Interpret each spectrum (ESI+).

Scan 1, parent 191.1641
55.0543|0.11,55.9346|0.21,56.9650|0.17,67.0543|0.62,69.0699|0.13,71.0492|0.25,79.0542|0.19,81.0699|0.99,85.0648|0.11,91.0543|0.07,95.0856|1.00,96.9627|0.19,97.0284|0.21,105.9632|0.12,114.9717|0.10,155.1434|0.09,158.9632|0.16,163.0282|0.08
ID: C10H23O3+; most likely C10H22O3 as [M+H]+. No structure assigned. It comes off at 4.8 min. Collision energy 60.
Peaks:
155.1434 C10H19O+ (loss of 2 H2O)
95.0856 C7H11+ (loss of C3H12O3)
85.0648 C5H9O+
81.0699 C6H9+
79.0542 C6H7+
71.0492 C4H7O+
69.0699 C5H9+
67.0543 C5H7+
55.0543 C4H7+

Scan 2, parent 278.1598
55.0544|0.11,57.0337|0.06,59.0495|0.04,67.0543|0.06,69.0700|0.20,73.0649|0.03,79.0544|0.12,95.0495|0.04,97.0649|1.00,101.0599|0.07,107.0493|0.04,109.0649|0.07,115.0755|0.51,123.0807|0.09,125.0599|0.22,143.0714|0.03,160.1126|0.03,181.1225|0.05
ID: The ion is C12H24NO6+. It comes off at 4.8 min. Collision energy 60.
Peaks:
181.1225 C11H17O2+ (loss of CH7NO4)
125.0599 C7H9O2+
123.0807 C8H11O+
115.0755 C6H11O2+
109.0649 C7H9O+
101.0599 C5H9O2+
97.0649 C6H9O+
79.0544 C6H7+
69.0700 C5H9+
67.0543 C5H7+
57.0337 C3H5O+
55.0544 C4H7+

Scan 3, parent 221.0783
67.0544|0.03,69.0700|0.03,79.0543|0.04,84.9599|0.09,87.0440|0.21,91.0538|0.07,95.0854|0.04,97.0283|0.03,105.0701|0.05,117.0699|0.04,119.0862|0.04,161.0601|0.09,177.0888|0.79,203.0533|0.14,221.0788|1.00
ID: C10H14NaO4+; most likely C10H14O4 as [M+Na]+. No structure assigned. It comes off at 4.9 min. Collision energy 60.
Peaks:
221.0788 C10H14NaO4+ (precursor)
177.0888 C9H14NaO2+ (loss of CO2)
161.0601 C10H9O2+ (loss of H5NaO2)
119.0862 C9H11+
117.0699 C9H9+
105.0701 C8H9+
97.0283 C5H5O2+
95.0854 C7H11+
91.0538 C7H7+
87.0440 C4H7O2+
79.0543 C6H7+

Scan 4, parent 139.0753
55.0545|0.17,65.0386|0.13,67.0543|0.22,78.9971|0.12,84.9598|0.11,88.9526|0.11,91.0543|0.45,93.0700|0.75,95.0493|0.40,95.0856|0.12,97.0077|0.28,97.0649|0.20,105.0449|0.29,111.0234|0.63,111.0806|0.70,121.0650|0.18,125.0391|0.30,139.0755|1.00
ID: The ion is C8H11O2+. It comes off at 4.9 min. Collision energy 60.
Peaks:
139.0755 C8H11O2+ (precursor)
121.0650 C8H9O+ (loss of H2O)
111.0806 C7H11O+ (loss of CO)
97.0649 C6H9O+ (loss of C2H2O)
95.0856 C7H11+ (loss of CO2)
95.0493 C6H7O+ (loss of C2H4O)
93.0700 C7H9+ (loss of CH2O2)
91.0543 C7H7+ (loss of CH4O2)
67.0543 C5H7+ (loss of C3H4O2)
65.0386 C5H5+ (loss of C3H6O2)
55.0545 C4H7+ (loss of C4H4O2)

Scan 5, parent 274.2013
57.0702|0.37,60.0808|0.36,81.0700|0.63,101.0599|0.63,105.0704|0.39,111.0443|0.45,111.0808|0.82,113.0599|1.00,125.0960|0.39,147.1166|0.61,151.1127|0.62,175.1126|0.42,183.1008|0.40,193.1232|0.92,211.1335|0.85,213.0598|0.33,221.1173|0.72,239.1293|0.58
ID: The ion is C14H28NO4+. It comes off at 4.9 min. Collision energy 60.
Peaks:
211.1335 C12H19O3+ (loss of C2H9NO)
193.1232 C12H17O2+ (loss of C2H11NO2)
175.1126 C12H15O+ (loss of C2H13NO3)
147.1166 C11H15+
125.0960 C8H13O+
113.0599 C6H9O2+
111.0808 C7H11O+
111.0443 C6H7O2+
105.0704 C8H9+
101.0599 C5H9O2+
81.0700 C6H9+
57.0702 C4H9+

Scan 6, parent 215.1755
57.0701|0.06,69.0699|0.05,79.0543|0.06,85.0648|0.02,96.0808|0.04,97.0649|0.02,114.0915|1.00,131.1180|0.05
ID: C11H23N2O2+; most likely C11H22N2O2 as [M+H]+. No structure assigned. Class: Fatty Acyls. It comes off at 5.0 min. Collision energy 60.
Peaks:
131.1180 C6H15N2O+ (loss of C5H8O)
114.0915 C6H12NO+
79.0543 C6H7+
69.0699 C5H9+
57.0701 C4H9+
Chance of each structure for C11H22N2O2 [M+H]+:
6-(pentanoylamino)hexanamide, CCCCC(=O)NCCCCCC(N)=O 0.43
something else 0.57

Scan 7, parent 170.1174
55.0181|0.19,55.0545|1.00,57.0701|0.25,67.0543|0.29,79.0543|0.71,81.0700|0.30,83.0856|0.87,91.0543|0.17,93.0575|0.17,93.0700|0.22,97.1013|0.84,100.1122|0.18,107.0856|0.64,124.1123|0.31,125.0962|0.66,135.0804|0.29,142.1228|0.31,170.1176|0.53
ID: Level 3: related to the [M+H-H2O]+ ion of Azelaic acid, O=C(O)CCCCCCCC(=O)O, with +HN -O (-0.9840 Da). Ion formula C9H16NO2+. Probably O replaced by NH (such as acid to amide); the site is not known. The scaffold is a hypothesis. It comes off at 5.0 min. Collision energy 60.
Peaks:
170.1176 C9H16NO2+ (precursor)
135.0804 C9H11O+ (loss of H2O + NH3)
125.0962 C8H13O+ (loss of CH3NO)
124.1123 C8H14N+ (loss of CH2O2)
107.0856 C8H11+ (loss of CH5NO2)
100.1122 C6H14N+ (loss of C3H2O2)
97.1013 C7H13+ (loss of C2H3NO2)
93.0700 C7H9+ (loss of C2H7NO2)
91.0543 C7H7+ (loss of C2H9NO2)
83.0856 C6H11+ (loss of C3H5NO2)
81.0700 C6H9+ (loss of C3H7NO2)
79.0543 C6H7+ (loss of C3H9NO2)
67.0543 C5H7+
55.0545 C4H7+
55.0181 C3H3O+

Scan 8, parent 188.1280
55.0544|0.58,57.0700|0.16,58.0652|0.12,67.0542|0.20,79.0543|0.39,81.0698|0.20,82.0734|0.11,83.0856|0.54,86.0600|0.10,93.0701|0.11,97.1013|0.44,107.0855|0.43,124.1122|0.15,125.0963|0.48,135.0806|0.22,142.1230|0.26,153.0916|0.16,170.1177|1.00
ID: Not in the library, but it fragments like Azelaic acid (O=C(O)CCCCCCCC(=O)O) offset by -0.9840 = +HN -O. That gives C9H17NO3 ([M+H]+). The formula is firmer than the structure. It comes off at 5.0 min. Collision energy 60.
Peaks:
170.1177 C9H16NO2+ (loss of H2O)
153.0916 C9H13O2+ (loss of H2O + NH3)
142.1230 C8H16NO+ (loss of CH2O2)
135.0806 C9H11O+ (loss of 2 H2O + NH3)
125.0963 C8H13O+ (loss of CH5NO2)
124.1122 C8H14N+ (loss of CH2O2 + H2O)
107.0855 C8H11+ (loss of CH7NO3)
97.1013 C7H13+ (loss of C2H5NO3)
93.0701 C7H9+ (loss of C2H9NO3)
86.0600 C4H8NO+
83.0856 C6H11+
81.0698 C6H9+
79.0543 C6H7+
67.0542 C5H7+
58.0652 C3H8N+
57.0700 C4H9+
55.0544 C4H7+

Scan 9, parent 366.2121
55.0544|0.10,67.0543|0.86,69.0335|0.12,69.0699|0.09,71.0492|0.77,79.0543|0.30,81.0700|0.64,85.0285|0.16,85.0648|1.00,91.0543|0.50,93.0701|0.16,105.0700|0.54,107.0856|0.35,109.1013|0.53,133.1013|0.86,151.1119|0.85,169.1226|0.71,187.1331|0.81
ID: C16H32NO8+; most likely C16H28O8 as [M+NH4]+. No structure assigned. It comes off at 5.1 min. Collision energy 60.
Peaks:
187.1331 C10H19O3+
169.1226 C10H17O2+
151.1119 C10H15O+
133.1013 C10H13+
109.1013 C8H13+
107.0856 C8H11+
105.0700 C8H9+
93.0701 C7H9+
91.0543 C7H7+
85.0648 C5H9O+
85.0285 C4H5O2+
81.0700 C6H9+
79.0543 C6H7+
71.0492 C4H7O+
69.0699 C5H9+
69.0335 C4H5O+
67.0543 C5H7+
55.0544 C4H7+

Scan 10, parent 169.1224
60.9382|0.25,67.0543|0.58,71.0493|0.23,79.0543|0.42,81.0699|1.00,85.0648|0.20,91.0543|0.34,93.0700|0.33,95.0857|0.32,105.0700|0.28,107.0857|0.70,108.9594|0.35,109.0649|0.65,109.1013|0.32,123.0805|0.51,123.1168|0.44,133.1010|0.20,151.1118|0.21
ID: Level 4: C10H17O2+. May be an in-source fragment of scan 9. It comes off at 5.1 min. Collision energy 60.
Peaks:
151.1118 C10H15O+ (loss of H2O)
133.1010 C10H13+ (loss of 2 H2O)
123.1168 C9H15+ (loss of CH2O2)
123.0805 C8H11O+ (loss of C2H6O)
109.1013 C8H13+ (loss of C2H4O2)
109.0649 C7H9O+ (loss of C3H8O)
107.0857 C8H11+ (loss of C2H6O2)
105.0700 C8H9+ (loss of C2H8O2)
95.0857 C7H11+ (loss of C3H6O2)
93.0700 C7H9+ (loss of C3H8O2)
91.0543 C7H7+ (loss of C3H10O2)
85.0648 C5H9O+ (loss of C5H8O)
81.0699 C6H9+ (loss of C4H8O2)
79.0543 C6H7+ (loss of C4H10O2)
71.0493 C4H7O+ (loss of C6H10O)
67.0543 C5H7+

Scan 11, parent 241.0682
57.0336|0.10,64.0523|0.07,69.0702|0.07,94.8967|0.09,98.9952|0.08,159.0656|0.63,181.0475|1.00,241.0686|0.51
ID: Best structure, with high confidence: triacetin, CC(=O)OCC(COC(C)=O)OC(C)=O (C9H14O6, [M+Na]+). Class: Glycerolipids. It comes off at 5.1 min. Collision energy 60.
Peaks:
241.0686 C9H14NaO6+ (precursor)
181.0475 C7H10NaO4+ (loss of C2H4O2)
159.0656 C7H11O4+ (loss of C2H3NaO2)
69.0702 C5H9+
57.0336 C3H5O+
Chance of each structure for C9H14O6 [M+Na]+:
triacetin, CC(=O)OCC(COC(C)=O)OC(C)=O 0.92
something else 0.08

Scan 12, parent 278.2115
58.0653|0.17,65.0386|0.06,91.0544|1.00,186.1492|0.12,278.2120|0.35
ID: C17H28NO2+; most likely C17H28NO2 as [M]+. No structure assigned. Class: Benzene and substituted derivatives. It comes off at 5.1 min. Collision energy 60.
Peaks:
278.2120 C17H28NO2+ (precursor)
186.1492 C10H20NO2+ (loss of C7H8)
91.0544 C7H7+
65.0386 C5H5+
58.0653 C3H8N+
Chance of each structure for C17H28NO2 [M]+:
C[N+](C)(CCCCCCCC(=O)O)Cc1ccccc1 (in silico) 0.24
something else 0.76

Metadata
Species: Cormus domestica
Mass spectrometer: Thermo Q Exactive Orbitrap
Study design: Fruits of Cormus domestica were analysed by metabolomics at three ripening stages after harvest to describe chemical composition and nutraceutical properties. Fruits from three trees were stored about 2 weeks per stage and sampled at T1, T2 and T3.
Sample: material: fruit; method: positive mode, data-dependent top5 MS2; extract: ethanol:water 4:1; time: T3 (ripening stage 3); chromatography: Reversed phase; ACQUITY UPLC BEH C18 (100 x 2.1mm,1.7um)
Title: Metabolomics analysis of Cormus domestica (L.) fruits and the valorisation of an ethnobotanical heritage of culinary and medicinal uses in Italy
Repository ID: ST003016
